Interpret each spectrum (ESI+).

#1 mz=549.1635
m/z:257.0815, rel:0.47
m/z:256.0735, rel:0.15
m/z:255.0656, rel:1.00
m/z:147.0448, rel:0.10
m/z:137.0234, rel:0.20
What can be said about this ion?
Ion formula C26H29O13+; adduct and structure open. It comes off at 2.1 min.
Annotated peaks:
257.0815: C15H13O4+
255.0656: C15H11O4+
147.0448: C9H7O2+
137.0234: C7H5O3+

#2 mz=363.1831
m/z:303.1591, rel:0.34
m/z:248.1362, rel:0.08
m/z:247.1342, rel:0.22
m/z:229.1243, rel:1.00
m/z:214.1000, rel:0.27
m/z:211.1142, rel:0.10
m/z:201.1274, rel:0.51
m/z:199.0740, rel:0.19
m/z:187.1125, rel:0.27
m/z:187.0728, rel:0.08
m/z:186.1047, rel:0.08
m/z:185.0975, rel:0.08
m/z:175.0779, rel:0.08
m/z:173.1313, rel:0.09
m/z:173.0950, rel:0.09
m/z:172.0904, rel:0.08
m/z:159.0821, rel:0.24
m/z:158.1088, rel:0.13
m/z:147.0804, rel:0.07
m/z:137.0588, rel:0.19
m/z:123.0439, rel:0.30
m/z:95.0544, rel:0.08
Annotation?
Likely formula C20H26O6 ([M+H]+, ion C20H27O6+). Class: Prenol lipids. It comes off at 3.6 min.
Annotated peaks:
303.1591: C18H23O4+ (loss of C2H4O2)
247.1342: C15H19O3+
229.1243: C15H17O2+
211.1142: C15H15O+
201.1274: C14H17O+
199.0740: C13H11O2+
187.1125: C13H15O+
185.0975: C13H13O+
173.1313: C13H17+
173.0950: C12H13O+
159.0821: C11H11O+
147.0804: C10H11O+
137.0588: C8H9O2+
123.0439: C7H7O2+
Chance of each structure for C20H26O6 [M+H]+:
11% CCC(=O)OC1c2c(C)coc2C(=O)C2C(OC(C)=O)CCC(C)C12C (in silico)
4% CCC(=O)OC1CCC(C)C2(C)C(OC(C)=O)c3c(C)coc3C(=O)C12 (in silico)
85% something else

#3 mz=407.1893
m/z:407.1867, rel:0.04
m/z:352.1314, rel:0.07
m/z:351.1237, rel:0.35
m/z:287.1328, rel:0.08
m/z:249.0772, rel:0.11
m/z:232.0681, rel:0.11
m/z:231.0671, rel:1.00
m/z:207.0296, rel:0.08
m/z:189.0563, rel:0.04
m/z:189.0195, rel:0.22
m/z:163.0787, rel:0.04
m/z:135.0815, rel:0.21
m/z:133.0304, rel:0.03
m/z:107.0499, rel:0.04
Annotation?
Likely formula C25H26O5 ([M+H]+, ion C25H27O5+). Class: Flavonoids. It comes off at 4.0 min.
Annotated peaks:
407.1867: precursor
351.1237: C21H19O5+ (loss of C4H8)
249.0772: C13H13O5+
231.0671: C13H11O4+
207.0296: C10H7O5+
189.0563: C11H9O3+
135.0815: C9H11O+
107.0499: C7H7O+
Chance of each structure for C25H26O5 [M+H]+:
7% Erythrisenegalone, CC(C)=CCc1c(O)c2c(c3c1OC(C)(C)C=C3)OC(c1ccc(O)cc1)CC2=O
3% lupinifolin, CC(C)=CCc1c2c(c(O)c3c1OC(c1ccc(O)cc1)CC3=O)C=CC(C)(C)O2
90% something else

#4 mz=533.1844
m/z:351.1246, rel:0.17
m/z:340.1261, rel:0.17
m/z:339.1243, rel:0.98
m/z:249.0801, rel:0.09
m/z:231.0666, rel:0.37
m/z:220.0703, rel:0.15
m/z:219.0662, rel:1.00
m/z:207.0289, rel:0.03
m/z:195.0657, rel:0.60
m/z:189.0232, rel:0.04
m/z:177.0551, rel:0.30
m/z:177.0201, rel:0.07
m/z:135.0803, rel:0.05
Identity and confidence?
Likely formula C30H28O9 ([M+H]+, ion C30H29O9+). It comes off at 4.0 min.
Annotated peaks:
351.1246: C21H19O5+
339.1243: C20H19O5+
231.0666: C13H11O4+
219.0662: C12H11O4+
195.0657: C10H11O4+
177.0551: C10H9O3+
177.0201: C9H5O4+
135.0803: C9H11O+
Chance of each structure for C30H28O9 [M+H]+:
15% CC(=O)c1c(O)c(C)c(O)c(Cc2c(O)c3c(c(C(=O)C=Cc4ccc(O)cc4)c2O)OC(C)(C)C=C3)c1O
5% CC(=O)c1c(O)c(C)c(O)c(Cc2c3c(c(O)c4c2OC(c2ccc(O)cc2)CC4=O)C=CC(C)(C)O3)c1O
80% something else

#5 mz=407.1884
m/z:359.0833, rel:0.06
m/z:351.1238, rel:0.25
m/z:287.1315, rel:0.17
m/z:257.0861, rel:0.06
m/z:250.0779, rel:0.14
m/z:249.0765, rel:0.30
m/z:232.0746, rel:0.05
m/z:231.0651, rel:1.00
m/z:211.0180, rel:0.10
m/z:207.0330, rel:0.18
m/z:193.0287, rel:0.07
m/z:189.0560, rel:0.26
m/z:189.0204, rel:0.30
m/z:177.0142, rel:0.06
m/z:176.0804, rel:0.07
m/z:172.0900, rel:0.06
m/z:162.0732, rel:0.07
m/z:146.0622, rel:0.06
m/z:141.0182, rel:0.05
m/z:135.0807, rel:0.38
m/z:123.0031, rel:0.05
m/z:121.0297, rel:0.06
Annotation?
Likely formula C25H26O5 ([M+H]+, ion C25H27O5+). Class: Flavonoids. It comes off at 4.0 min.
Annotated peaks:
351.1238: C21H19O5+ (loss of C4H8)
249.0765: C13H13O5+
231.0651: C13H11O4+
189.0560: C11H9O3+
141.0182: C6H5O4+
135.0807: C9H11O+
121.0297: C7H5O2+

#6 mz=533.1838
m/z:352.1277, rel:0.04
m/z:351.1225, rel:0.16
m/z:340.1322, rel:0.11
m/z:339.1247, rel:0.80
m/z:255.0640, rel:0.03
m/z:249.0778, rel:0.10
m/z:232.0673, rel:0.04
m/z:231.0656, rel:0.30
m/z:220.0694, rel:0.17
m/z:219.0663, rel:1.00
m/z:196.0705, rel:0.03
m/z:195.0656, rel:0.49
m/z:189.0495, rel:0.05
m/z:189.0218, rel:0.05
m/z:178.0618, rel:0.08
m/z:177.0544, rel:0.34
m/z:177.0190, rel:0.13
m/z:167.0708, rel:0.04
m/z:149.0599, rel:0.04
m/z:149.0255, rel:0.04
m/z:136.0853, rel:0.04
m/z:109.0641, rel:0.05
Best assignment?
Likely formula C30H28O9 ([M+H]+, ion C30H29O9+). It comes off at 4.1 min.
Annotated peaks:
351.1225: C21H19O5+
339.1247: C20H19O5+
249.0778: C13H13O5+
231.0656: C13H11O4+
219.0663: C12H11O4+
195.0656: C10H11O4+
177.0544: C10H9O3+
177.0190: C9H5O4+
167.0708: C9H11O3+
109.0641: C7H9O+
Chance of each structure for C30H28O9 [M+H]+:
15% CC(=O)c1c(O)c(C)c(O)c(Cc2c(O)c3c(c(C(=O)C=Cc4ccc(O)cc4)c2O)OC(C)(C)C=C3)c1O
5% CC(=O)c1c(O)c(C)c(O)c(Cc2c3c(c(O)c4c2OC(c2ccc(O)cc2)CC4=O)C=CC(C)(C)O3)c1O
80% something else

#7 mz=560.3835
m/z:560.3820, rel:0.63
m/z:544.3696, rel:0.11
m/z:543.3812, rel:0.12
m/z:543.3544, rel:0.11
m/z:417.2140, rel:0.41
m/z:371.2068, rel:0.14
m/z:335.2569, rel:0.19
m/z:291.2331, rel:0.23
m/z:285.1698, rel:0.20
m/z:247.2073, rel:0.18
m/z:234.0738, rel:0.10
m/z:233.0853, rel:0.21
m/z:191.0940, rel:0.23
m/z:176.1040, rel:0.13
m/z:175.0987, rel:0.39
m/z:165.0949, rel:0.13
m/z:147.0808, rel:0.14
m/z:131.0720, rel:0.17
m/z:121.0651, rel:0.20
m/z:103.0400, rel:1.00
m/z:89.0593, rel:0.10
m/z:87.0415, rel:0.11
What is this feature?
Ion formula C29H54NO9+; adduct and structure open. It comes off at 4.1 min.
Annotated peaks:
560.3820: precursor
543.3544: C29H51O9+ (loss of NH3)
417.2140: C20H33O9+
371.2068: C19H31O7+
335.2569: C21H35O3+
291.2331: C19H31O2+
285.1698: C15H25O5+
247.2073: C17H27O+
147.0808: C10H11O+
131.0720: C6H11O3+
121.0651: C8H9O+
103.0400: C4H7O3+
89.0593: C4H9O2+

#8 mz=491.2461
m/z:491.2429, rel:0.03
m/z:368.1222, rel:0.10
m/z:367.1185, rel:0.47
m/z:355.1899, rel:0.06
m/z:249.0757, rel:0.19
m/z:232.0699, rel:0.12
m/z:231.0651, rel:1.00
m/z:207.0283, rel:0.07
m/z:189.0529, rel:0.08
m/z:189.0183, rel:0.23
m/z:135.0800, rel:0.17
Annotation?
Likely formula C30H34O6 ([M+H]+, ion C30H35O6+). It comes off at 4.3 min.
Annotated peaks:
491.2429: precursor
367.1185: C21H19O6+
355.1899: C22H27O4+
249.0757: C13H13O5+
231.0651: C13H11O4+
207.0283: C10H7O5+
189.0529: C11H9O3+
135.0800: C9H11O+
Chance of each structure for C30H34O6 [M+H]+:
40% mallotophilippen D, CC(C)=CCCC(C)=CCc1c(O)c2c(c(C(=O)C=Cc3ccc(O)c(O)c3)c1O)OC(C)(C)C=C2
60% something else

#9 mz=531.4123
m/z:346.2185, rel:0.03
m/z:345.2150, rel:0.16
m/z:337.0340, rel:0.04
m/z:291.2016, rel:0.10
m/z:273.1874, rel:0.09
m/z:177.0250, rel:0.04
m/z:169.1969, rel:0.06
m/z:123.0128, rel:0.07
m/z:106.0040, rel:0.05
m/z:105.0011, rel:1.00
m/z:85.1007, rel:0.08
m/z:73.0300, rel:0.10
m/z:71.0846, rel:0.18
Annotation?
Likely formula C30H58O5S ([M+H]+, ion C30H59O5S+). Class: Carboxylic acids and derivatives. It comes off at 5.8 min.
Annotated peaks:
291.2016: C15H31O3S+
169.1969: C12H25+
123.0128: C3H7O3S+
105.0011: C3H5O2S+
85.1007: C6H13+
73.0300: C3H5O2+
71.0846: C5H11+
Chance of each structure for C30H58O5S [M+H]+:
44% Didodecyl 3,3'-sulphinylbispropionate, CCCCCCCCCCCCOC(=O)CC[S+]([O-])CCC(=O)OCCCCCCCCCCCC
4% CCCCCCCCCCCCOC(=O)CCSCCC(=O)OCCCCCCC(O)CCCCC
3% CCCCCCCCCCCCOC(=O)CCSCC(O)C(=O)OCCCCCCCCCCCC
3% CCCCCCCCCCCCOC(=O)CCSCCC(=O)OCCCCCCCCCCCCO (in silico)
46% something else

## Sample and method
MS platform: Maxis II HD Bruker q-TOF
Sample: material: 2-phenylchromen-4-one; run type: standard
Project: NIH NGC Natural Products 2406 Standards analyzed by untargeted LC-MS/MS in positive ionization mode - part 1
